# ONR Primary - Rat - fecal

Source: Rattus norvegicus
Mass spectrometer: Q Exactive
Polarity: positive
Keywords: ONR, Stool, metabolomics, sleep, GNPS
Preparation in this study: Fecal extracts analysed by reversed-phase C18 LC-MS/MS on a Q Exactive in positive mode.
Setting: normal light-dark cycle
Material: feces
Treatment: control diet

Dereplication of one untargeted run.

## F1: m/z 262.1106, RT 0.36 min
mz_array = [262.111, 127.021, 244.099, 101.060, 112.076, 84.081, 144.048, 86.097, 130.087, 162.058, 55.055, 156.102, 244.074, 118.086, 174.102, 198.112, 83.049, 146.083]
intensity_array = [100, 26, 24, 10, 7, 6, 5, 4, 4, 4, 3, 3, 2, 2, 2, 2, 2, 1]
assignment = ["C11H20NO4S+ precursor", "C6H7OS+", "C11H18NO3S+ (loss of H2O)", "C5H9O2+", "C6H10NO+", "C5H10N+", "C6H10NOS+", "C5H12N+", "C6H12NO2+", "C6H12NO2S+", "C4H7+", "C8H14NO2+", "", "C5H12NO2+", "", "C10H16NO3+ (loss of CH4OS)", "C5H7O+", ""]
Annotation: The ion is C11H20NO4S+.

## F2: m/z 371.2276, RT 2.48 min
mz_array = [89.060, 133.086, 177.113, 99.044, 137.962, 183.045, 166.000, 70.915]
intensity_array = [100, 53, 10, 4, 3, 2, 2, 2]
assignment = ["C4H9O2+", "C6H13O3+", "C8H17O4+", "C5H7O2+", "", "", "", ""]
Annotation: The ion is C16H35O9+. Likely class: Organooxygen compounds.

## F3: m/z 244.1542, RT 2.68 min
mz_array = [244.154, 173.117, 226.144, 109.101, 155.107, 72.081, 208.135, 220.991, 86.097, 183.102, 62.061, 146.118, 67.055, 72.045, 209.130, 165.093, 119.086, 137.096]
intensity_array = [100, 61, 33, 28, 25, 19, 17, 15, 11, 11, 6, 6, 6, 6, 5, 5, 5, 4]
assignment = ["C12H22NO4+ precursor", "C9H17O3+ (loss of C3H5NO)", "C12H20NO3+ (loss of H2O)", "C8H13+", "C9H15O2+ (loss of C3H7NO2)", "C4H10N+", "", "", "C5H12N+", "C10H15O3+ (loss of C2H7NO)", "C2H8NO+", "C7H16NO2+ (loss of C5H6O2)", "C5H7+", "C3H6NO+", "", "", "C9H11+", "C9H13O+"]
Annotation: The ion is C12H22NO4+.

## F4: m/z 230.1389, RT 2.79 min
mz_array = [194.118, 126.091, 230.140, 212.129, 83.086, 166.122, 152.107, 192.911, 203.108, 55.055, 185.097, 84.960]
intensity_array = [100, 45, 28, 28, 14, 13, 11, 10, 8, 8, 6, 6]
assignment = ["C11H16NO2+ (loss of 2 H2O)", "C7H12NO+", "C11H20NO4+ precursor", "C11H18NO3+ (loss of H2O)", "C6H11+", "C10H16NO+ (loss of CH2O2 + H2O)", "C9H14NO+ (loss of C2H6O3)", "", "", "C4H7+", "", ""]
Annotation: C11H20NO4+; most likely C11H19NO4 as [M+H]+. No structure assigned.

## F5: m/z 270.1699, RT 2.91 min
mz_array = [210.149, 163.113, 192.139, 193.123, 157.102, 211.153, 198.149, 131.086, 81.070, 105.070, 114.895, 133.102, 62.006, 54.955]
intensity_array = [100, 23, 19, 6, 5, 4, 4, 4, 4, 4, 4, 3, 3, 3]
assignment = ["C12H20NO2+ (loss of C2H4O2)", "C11H15O+", "C12H18NO+ (loss of C2H6O3)", "C12H17O2+ (loss of C2H7NO2)", "C12H13+", "", "", "", "", "", "", "", "", ""]
Annotation: Ion formula probably C14H24NO4+.

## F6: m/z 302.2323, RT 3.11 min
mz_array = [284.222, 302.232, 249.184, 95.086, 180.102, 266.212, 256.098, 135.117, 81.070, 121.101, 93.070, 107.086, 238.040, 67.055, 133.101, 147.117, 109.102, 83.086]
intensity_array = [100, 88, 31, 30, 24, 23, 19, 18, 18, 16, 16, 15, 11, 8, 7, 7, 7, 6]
assignment = ["C16H30NO3+ (loss of H2O)", "C16H32NO4+ precursor", "C16H25O2+ (loss of 2 H2O + NH3)", "C7H11+", "", "C16H28NO2+ (loss of 2 H2O)", "", "C10H15+", "C6H9+", "C9H13+", "C7H9+", "C8H11+", "", "C5H7+", "C10H13+", "C11H15+", "C8H13+", "C6H11+"]
Annotation: Ion formula probably C16H32NO4+.

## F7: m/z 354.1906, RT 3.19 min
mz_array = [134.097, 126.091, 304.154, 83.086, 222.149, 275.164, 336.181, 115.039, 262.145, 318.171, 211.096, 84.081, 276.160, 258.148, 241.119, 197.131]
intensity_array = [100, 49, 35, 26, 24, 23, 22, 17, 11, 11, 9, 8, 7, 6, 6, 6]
assignment = ["C9H12N+", "C7H12NO+", "C17H22NO4+ (loss of CH6O2)", "C6H11+", "C13H20NO2+", "C17H23O3+ (loss of CH5NO3)", "C18H26NO5+ (loss of H2O)", "C5H7O3+", "C15H20NO3+ (loss of C3H8O3)", "C18H24NO4+ (loss of 2 H2O)", "C11H15O4+", "C5H10N+", "C16H22NO3+ (loss of C2H6O3)", "C16H20NO2+ (loss of C2H8O4)", "", ""]
Annotation: Ion formula probably C18H28NO6+.

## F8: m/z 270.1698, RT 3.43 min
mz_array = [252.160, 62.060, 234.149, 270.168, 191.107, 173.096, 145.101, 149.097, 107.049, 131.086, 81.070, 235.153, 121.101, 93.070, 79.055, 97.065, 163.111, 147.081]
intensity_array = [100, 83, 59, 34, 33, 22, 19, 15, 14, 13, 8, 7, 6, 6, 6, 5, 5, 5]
assignment = ["C14H22NO3+ (loss of H2O)", "C2H8NO+", "C14H20NO2+ (loss of 2 H2O)", "C14H24NO4+ precursor", "C12H15O2+ (loss of C2H9NO2)", "C12H13O+ (loss of C2H11NO3)", "C11H13+", "C10H13O+", "C7H7O+", "C10H11+", "C6H9+", "", "C9H13+", "C7H9+", "C6H7+", "C6H9O+", "C11H15O+", "C10H11O+"]
Annotation: The ion is C14H24NO4+.
